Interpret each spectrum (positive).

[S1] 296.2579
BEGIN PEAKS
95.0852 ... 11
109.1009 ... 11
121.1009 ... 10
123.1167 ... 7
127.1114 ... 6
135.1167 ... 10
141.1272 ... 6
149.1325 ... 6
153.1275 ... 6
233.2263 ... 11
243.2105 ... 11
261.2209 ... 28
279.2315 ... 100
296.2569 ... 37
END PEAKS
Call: Composition C18H34NO2+; not identified further. Observed at 25.2 min.
Annotated peaks: 296.2569: precursor; 279.2315: C18H31O2+ (loss of NH3); 261.2209: C18H29O+ (loss of H2O + NH3); 243.2105: C18H27+ (loss of 2 H2O + NH3); 233.2263: C17H29+ (loss of CH5NO2); 153.1275: C10H17O+ (loss of C8H17NO); 149.1325: C11H17+ (loss of C7H17NO2); 141.1272: C9H17O+ (loss of C9H17NO); 135.1167: C10H15+ (loss of C8H19NO2); 127.1114: C8H15O+ (loss of C10H19NO); 123.1167: C9H15+ (loss of C9H19NO2); 121.1009: C9H13+ (loss of C9H21NO2); 109.1009: C8H13+ (loss of C10H21NO2); 95.0852: C7H11+

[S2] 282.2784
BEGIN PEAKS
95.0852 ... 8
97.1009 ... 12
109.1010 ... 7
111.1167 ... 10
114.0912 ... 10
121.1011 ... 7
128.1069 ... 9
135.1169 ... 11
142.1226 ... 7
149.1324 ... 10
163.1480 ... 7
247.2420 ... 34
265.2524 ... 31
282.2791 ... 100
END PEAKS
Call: C18H35NO, seen as [M+H]+: FA 18:1 amide. Observed at 25.2 min.
Annotated peaks: 282.2791: precursor; 265.2524: C18H33O+ (loss of NH3); 247.2420: C18H31+ (loss of H2O + NH3); 149.1324: C11H17+ (loss of C7H19NO); 142.1226: C8H16NO+ (loss of C10H20); 135.1169: C10H15+ (loss of C8H21NO); 128.1069: C7H14NO+ (loss of C11H22); 121.1011: C9H13+ (loss of C9H23NO); 114.0912: C6H12NO+ (loss of C12H24); 111.1167: C8H15+ (loss of C10H21NO); 109.1010: C8H13+ (loss of C10H23NO); 97.1009: C7H13+ (loss of C11H23NO); 95.0852: C7H11+ (loss of C11H25NO)

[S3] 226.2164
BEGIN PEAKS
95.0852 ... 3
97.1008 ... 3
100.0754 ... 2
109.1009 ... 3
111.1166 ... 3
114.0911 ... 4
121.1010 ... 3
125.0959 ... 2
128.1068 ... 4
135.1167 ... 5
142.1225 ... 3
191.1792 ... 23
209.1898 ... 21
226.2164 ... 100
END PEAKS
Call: Composition C14H28NO+; not identified further. Class: Fatty Acyls. Observed at 25.3 min.
Annotated peaks: 226.2164: precursor; 209.1898: C14H25O+ (loss of NH3); 191.1792: C14H23+ (loss of H2O + NH3); 142.1225: C8H16NO+ (loss of C6H12); 128.1068: C7H14NO+ (loss of C7H14); 125.0959: C8H13O+ (loss of C6H15N); 121.1010: C9H13+ (loss of C5H15NO); 114.0911: C6H12NO+ (loss of C8H16); 111.1166: C8H15+ (loss of C6H13NO); 109.1009: C8H13+ (loss of C6H15NO); 100.0754: C5H10NO+ (loss of C9H18); 97.1008: C7H13+ (loss of C7H15NO); 95.0852: C7H11+ (loss of C7H17NO)

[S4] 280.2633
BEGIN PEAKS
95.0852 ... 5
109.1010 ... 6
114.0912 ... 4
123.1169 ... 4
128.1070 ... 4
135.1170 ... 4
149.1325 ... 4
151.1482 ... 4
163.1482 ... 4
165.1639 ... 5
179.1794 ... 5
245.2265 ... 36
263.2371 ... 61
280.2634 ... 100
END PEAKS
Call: Composition C18H34NO+; not identified further. Observed at 25.5 min.
Annotated peaks: 280.2634: precursor; 263.2371: C18H31O+ (loss of NH3); 245.2265: C18H29+ (loss of H2O + NH3); 179.1794: C13H23+ (loss of C5H11NO); 165.1639: C12H21+ (loss of C6H13NO); 163.1482: C12H19+ (loss of C6H15NO); 151.1482: C11H19+ (loss of C7H15NO); 149.1325: C11H17+ (loss of C7H17NO); 135.1170: C10H15+ (loss of C8H19NO); 128.1070: C7H14NO+ (loss of C11H20); 123.1169: C9H15+ (loss of C9H19NO); 114.0912: C6H12NO+ (loss of C12H22); 109.1010: C8H13+ (loss of C10H21NO); 95.0852: C7H11+ (loss of C11H23NO)

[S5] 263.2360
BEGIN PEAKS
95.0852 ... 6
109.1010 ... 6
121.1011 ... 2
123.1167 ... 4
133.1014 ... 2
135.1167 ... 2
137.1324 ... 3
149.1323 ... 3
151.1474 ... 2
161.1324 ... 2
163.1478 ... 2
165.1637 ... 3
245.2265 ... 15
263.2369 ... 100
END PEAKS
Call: Composition C18H31O+; not identified further. Observed at 25.9 min.
Annotated peaks: 263.2369: precursor; 245.2265: C18H29+ (loss of H2O); 165.1637: C12H21+ (loss of C6H10O); 163.1478: C12H19+ (loss of C6H12O); 161.1324: C12H17+ (loss of C6H14O); 151.1474: C11H19+ (loss of C7H12O); 149.1323: C11H17+ (loss of C7H14O); 137.1324: C10H17+ (loss of C8H14O); 135.1167: C10H15+ (loss of C8H16O); 133.1014: C10H13+ (loss of C8H18O); 123.1167: C9H15+ (loss of C9H16O); 121.1011: C9H13+ (loss of C9H18O); 109.1010: C8H13+ (loss of C10H18O); 95.0852: C7H11+ (loss of C11H20O)

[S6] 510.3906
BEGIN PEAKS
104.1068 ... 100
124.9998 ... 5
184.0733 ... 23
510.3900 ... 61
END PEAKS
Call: C26H56NO6P, seen as [M+H]+: LPC O-18:0. Branching and the place of the chain on the backbone are not determined. Observed at 26.0 min.
Annotated peaks: 510.3900: precursor; 184.0733: C5H15NO4P+; 124.9998: C2H6O4P+; 104.1068: C5H14NO+

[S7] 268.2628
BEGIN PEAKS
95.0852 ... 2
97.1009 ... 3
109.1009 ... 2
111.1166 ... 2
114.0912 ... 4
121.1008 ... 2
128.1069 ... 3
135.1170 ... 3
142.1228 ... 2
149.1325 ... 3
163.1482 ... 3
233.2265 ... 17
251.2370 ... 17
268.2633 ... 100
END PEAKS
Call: Composition C17H34NO+; not identified further. Class: Fatty Acyls. Observed at 26.0 min.
Annotated peaks: 268.2633: precursor; 251.2370: C17H31O+ (loss of NH3); 233.2265: C17H29+ (loss of H2O + NH3); 142.1228: C8H16NO+ (loss of C9H18); 135.1170: C10H15+ (loss of C7H19NO); 128.1069: C7H14NO+ (loss of C10H20); 121.1008: C9H13+ (loss of C8H21NO); 114.0912: C6H12NO+ (loss of C11H22); 111.1166: C8H15+ (loss of C9H19NO); 109.1009: C8H13+ (loss of C9H21NO); 97.1009: C7H13+ (loss of C10H21NO); 95.0852: C7H11+ (loss of C10H23NO)

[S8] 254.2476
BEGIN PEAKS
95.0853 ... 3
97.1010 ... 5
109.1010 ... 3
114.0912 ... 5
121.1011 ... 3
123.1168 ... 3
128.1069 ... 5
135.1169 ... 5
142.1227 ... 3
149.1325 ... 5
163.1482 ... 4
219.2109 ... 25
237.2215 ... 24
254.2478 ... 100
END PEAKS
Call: Ion C16H32NO+, likely [M+H]+ of C16H31NO; structure open. Class: Fatty Acyls. Observed at 26.1 min.
Annotated peaks: 254.2478: precursor; 237.2215: C16H29O+ (loss of NH3); 219.2109: C16H27+ (loss of H2O + NH3); 142.1227: C8H16NO+ (loss of C8H16); 135.1169: C10H15+ (loss of C6H17NO); 128.1069: C7H14NO+ (loss of C9H18); 123.1168: C9H15+ (loss of C7H17NO); 121.1011: C9H13+ (loss of C7H19NO); 114.0912: C6H12NO+ (loss of C10H20); 109.1010: C8H13+ (loss of C8H19NO); 97.1010: C7H13+ (loss of C9H19NO); 95.0853: C7H11+ (loss of C9H21NO)

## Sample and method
Species: Homo sapiens
Mass spectrometer: LTQ Orbitrap Velos
Time: 7 hours
Material: Calu-3 2B4 cells
Method: lipidomics, positive mode
Treatment: icMERS-CoV infection
Study: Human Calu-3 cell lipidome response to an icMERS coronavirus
